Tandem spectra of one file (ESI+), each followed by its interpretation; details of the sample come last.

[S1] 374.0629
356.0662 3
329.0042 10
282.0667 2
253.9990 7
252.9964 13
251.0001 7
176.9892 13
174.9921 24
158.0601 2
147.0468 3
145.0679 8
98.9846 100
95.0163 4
Not annotated. RT = 3.3 min

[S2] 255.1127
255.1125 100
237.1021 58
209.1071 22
Ion C15H15N2O2+, likely [M+H]+ of C15H14N2O2; structure open. RT = 3.3 min.
Assigned peaks: 209.1071: C14H13N2+; 237.1021: C15H13N2O+; 255.1125: C15H15N2O2+ precursor

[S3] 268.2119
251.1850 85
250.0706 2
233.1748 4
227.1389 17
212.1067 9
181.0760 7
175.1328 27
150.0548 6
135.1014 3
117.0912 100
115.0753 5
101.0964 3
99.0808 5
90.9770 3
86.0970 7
Ion C12H30NO5+, likely [M+NH4]+ of C12H26O5; structure open. Likely class: Organooxygen compounds. RT = 3.6 min.
Possible structures for C12H26O5 [M+NH4]+ (probability): 0.22 3-[3-[3-(3-hydroxypropoxy)propoxy]propoxy]propan-1-ol, OCCCOCCCOCCCOCCCO; 0.10 CC(O)COCC(C)OC(C)COCC(C)O; 0.03 CC(O)COC(C)COCC(C)OCC(C)O; 0.65 none of these
Assigned peaks: 99.0808: C6H11O+; 115.0753: C6H11O2+; 117.0912: C6H13O2+; 175.1328: C9H19O3+; 233.1748: C12H25O4+; 251.1850: C12H27O5+

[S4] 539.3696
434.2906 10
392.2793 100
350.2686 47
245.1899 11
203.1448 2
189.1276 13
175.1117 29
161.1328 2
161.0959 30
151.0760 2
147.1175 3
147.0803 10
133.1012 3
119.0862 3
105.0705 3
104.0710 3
No confident match or formula. RT = 3.7 min

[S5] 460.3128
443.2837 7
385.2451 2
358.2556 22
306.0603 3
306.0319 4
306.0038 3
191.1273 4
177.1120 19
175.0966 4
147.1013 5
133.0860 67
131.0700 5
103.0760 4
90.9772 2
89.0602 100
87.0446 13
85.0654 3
Ion C20H46NO10+, likely [M+NH4]+ of C20H42O10; structure open. Likely class: Organooxygen compounds. RT = 3.7 min.
Possible structures for C20H42O10 [M+NH4]+ (probability): 0.09 CC(O)COC(C)COCCOCCOCCOCCOCCOCCOCCO (in silico); 0.06 CC(CO)OCC(C)OCCOCCOCCOCCOCCOCCOCCO (in silico); 0.85 none of these
Assigned peaks: 87.0446: C4H7O2+; 89.0602: C4H9O2+; 131.0700: C6H11O3+; 133.0860: C6H13O3+; 147.1013: C7H15O3+; 175.0966: C8H15O4+; 177.1120: C8H17O4+; 191.1273: C9H19O4+; 443.2837: C20H43O10+

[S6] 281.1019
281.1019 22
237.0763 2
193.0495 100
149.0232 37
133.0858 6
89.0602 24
Ion formula C14H17O6+; adduct and structure open. RT = 3.7 min.
Assigned peaks: 89.0602: C4H9O2+; 133.0858: C6H13O3+; 149.0232: C8H5O3+; 193.0495: C10H9O4+; 281.1019: C14H17O6+ precursor

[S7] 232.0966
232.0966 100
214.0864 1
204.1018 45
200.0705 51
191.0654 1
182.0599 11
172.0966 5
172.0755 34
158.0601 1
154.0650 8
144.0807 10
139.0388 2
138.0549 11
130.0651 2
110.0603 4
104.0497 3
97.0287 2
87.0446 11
Ion formula C13H14NO3+; adduct and structure open. RT = 3.7 min.
Assigned peaks: 87.0446: C4H7O2+; 104.0497: C7H6N+; 110.0603: C6H8NO+; 138.0549: C7H8NO2+; 144.0807: C10H10N+; 154.0650: C11H8N+; 172.0755: C11H10NO+; 182.0599: C12H8NO+; 200.0705: C12H10NO2+; 204.1018: C12H14NO2+; 232.0966: C13H14NO3+ precursor

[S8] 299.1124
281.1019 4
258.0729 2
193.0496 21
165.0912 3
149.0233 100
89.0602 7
Ion C14H19O7+, likely [M+H]+ of C14H18O7; structure open. RT = 3.8 min.
Possible structures for C14H18O7 [M+H]+ (probability): 0.13 O=C(OCCO)c1ccccc1C(=O)OCCOCCO (in silico); 0.09 2-[2-[2-(2-hydroxyethoxy)ethoxy]ethoxycarbonyl]benzoic acid, O=C(O)c1ccccc1C(=O)OCCOCCOCCO; 0.78 none of these
Assigned peaks: 89.0602: C4H9O2+; 149.0233: C8H5O3+; 193.0496: C10H9O4+

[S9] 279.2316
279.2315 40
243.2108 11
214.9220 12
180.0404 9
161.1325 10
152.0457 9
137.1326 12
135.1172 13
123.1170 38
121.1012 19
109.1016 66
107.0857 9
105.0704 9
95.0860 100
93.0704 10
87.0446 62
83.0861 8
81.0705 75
Tentative: FA 18:3 (C18H30O2, [M+H]+). Class: fatty acid. RT = 3.8 min.
Assigned peaks: 81.0705: C6H9+; 83.0861: C6H11+; 93.0704: C7H9+; 95.0860: C7H11+; 105.0704: C8H9+; 107.0857: C8H11+; 109.1016: C8H13+; 121.1012: C9H13+; 123.1170: C9H15+; 135.1172: C10H15+; 137.1326: C10H17+; 161.1325: C12H17+; 243.2108: C18H27+; 279.2315: C18H31O2+ precursor

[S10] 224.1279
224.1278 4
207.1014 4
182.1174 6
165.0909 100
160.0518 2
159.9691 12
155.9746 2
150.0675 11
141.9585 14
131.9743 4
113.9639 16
Ion formula C12H18NO3+; adduct and structure open. Likely class: Benzene and substituted derivatives. RT = 3.8 min.
Assigned peaks: 150.0675: C9H10O2+•; 165.0909: C10H13O2+; 182.1174: C10H16NO2+; 207.1014: C12H15O3+; 224.1278: C12H18NO3+ precursor

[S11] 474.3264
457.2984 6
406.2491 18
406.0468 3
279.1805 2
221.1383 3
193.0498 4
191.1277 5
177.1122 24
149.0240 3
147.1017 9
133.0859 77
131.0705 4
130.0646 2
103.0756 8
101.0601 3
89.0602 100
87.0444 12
Ion C21H48NO10+, likely [M+NH4]+ of C21H44O10; structure open. Likely class: Organooxygen compounds. RT = 4.0 min.
Possible structures for C21H44O10 [M+NH4]+ (probability): 0.12 CCOCCOCCOCCOCCOCCOCCOCCOCCOCCOC; 0.88 none of these
Assigned peaks: 87.0444: C4H7O2+; 89.0602: C4H9O2+; 103.0756: C5H11O2+; 131.0705: C6H11O3+; 133.0859: C6H13O3+; 147.1017: C7H15O3+; 177.1122: C8H17O4+; 191.1277: C9H19O4+; 193.0498: C10H9O4+

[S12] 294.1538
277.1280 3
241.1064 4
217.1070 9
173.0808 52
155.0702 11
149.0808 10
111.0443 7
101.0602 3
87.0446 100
Ion C12H24NO7+, likely [M+NH4]+ of C12H20O7; structure open. Likely class: Carboxylic acids and derivatives. RT = 4.0 min.
Possible structures for C12H20O7 [M+NH4]+ (probability): 0.14 6-[2-(2-acetyloxyethoxy)ethoxy]-6-oxohexanoic acid, CC(=O)OCCOCCOC(=O)CCCCC(=O)O (in silico); 0.86 none of these
Assigned peaks: 87.0446: C4H7O2+; 111.0443: C6H7O2+; 149.0808: C6H13O4+; 155.0702: C8H11O3+; 173.0808: C8H13O4+; 217.1070: C10H17O5+

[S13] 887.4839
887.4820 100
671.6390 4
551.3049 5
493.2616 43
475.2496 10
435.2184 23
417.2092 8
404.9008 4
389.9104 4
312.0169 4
Not annotated. RT = 4.1 min

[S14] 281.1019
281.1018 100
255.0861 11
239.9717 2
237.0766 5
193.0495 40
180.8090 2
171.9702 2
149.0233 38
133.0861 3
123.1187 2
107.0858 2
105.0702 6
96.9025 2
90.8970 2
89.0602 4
Best ion formula, uncertain: C14H17O6+. RT = 4.1 min.
Assigned peaks: 89.0602: C4H9O2+; 105.0702: C8H9+; 107.0858: C8H11+; 133.0861: C6H13O3+; 149.0233: C8H5O3+; 193.0495: C10H9O4+; 237.0766: C12H13O5+; 255.0861: C12H15O6+; 281.1018: C14H17O6+ precursor

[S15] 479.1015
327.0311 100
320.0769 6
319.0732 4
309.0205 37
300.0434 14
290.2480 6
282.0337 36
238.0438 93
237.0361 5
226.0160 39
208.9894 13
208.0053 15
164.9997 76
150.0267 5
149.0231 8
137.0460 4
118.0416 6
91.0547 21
Not annotated. RT = 4.2 min

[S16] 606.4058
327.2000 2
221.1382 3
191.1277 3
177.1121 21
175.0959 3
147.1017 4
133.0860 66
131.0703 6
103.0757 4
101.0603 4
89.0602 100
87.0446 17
Ion C27H60NO13+, likely [M+NH4]+ of C27H56O13; structure open. Likely class: Organooxygen compounds. RT = 4.2 min.
Assigned peaks: 87.0446: C4H7O2+; 89.0602: C4H9O2+; 131.0703: C6H11O3+; 133.0860: C6H13O3+; 147.1017: C7H15O3+; 177.1121: C8H17O4+

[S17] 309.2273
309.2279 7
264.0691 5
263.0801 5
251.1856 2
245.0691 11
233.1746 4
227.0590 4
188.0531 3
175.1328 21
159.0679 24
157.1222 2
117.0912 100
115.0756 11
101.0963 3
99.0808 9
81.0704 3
Ion C15H33O6+, likely [M+H]+ of C15H32O6; structure open. Likely class: Organooxygen compounds. RT = 4.2 min.
Possible structures for C15H32O6 [M+H]+ (probability): 0.19 PPG (5), CC(O)COC(C)COC(C)COC(C)COC(C)CO; 0.10 OCCCOCCCOCCCOCCCOCCCO; 0.08 CC(O)COCC(C)OC(C)COCC(C)OC(C)CO; 0.05 CC(O)COC(C)COCC(C)OCC(C)OCC(C)O; 0.03 CC(O)COCC(C)OCC(C)OCC(C)OCC(C)O (in silico); 0.55 none of these
Assigned peaks: 99.0808: C6H11O+; 115.0756: C6H11O2+; 117.0912: C6H13O2+; 175.1328: C9H19O3+; 233.1746: C12H25O4+; 309.2279: C15H33O6+ precursor

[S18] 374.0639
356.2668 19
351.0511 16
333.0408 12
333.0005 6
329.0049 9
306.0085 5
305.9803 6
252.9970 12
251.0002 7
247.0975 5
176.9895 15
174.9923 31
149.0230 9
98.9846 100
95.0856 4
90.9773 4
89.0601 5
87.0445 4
Unassigned. RT = 4.2 min

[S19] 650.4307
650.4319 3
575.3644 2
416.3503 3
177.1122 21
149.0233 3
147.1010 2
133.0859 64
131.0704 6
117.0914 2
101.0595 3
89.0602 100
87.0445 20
Ion C29H64NO14+, likely [M+NH4]+ of C29H60O14; structure open. Likely class: Organooxygen compounds. RT = 4.3 min.
Assigned peaks: 87.0445: C4H7O2+; 89.0602: C4H9O2+; 131.0704: C6H11O3+; 133.0859: C6H13O3+; 177.1122: C8H17O4+; 650.4319: C29H64NO14+ precursor

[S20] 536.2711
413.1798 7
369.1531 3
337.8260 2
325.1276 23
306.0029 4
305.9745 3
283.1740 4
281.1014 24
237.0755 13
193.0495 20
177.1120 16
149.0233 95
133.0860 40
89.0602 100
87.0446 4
Ion C24H42NO12+, likely [M+NH4]+ of C24H38O12; structure open. Likely class: Benzene and substituted derivatives. RT = 4.3 min.
Possible structures for C24H38O12 [M+NH4]+ (probability): 0.16 O=C(O)c1ccccc1C(=O)OCCOCCOCCOCCOCCOCCOCCOCCO (in silico); 0.03 O=C(OCCOCCOCCOCCO)c1ccccc1C(=O)OCCOCCOCCOCCO; 0.81 none of these
Assigned peaks: 89.0602: C4H9O2+; 133.0860: C6H13O3+; 149.0233: C8H5O3+; 177.1120: C8H17O4+; 193.0495: C10H9O4+; 237.0755: C12H13O5+; 281.1014: C14H17O6+

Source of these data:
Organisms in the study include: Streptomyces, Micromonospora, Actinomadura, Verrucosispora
Mass spectrometer: Q Exactive
Study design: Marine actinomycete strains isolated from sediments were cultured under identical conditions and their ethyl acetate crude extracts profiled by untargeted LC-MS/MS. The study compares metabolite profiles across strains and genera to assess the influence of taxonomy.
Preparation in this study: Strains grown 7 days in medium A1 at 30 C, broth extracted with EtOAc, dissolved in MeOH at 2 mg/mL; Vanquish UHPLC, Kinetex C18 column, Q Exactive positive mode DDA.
Time: 7 days
Extract: ethyl acetate
Material: bacterial culture crude extract
Method: Q Exactive, C18, positive mode
Strain: PTE-013
Medium: medium A1
Title: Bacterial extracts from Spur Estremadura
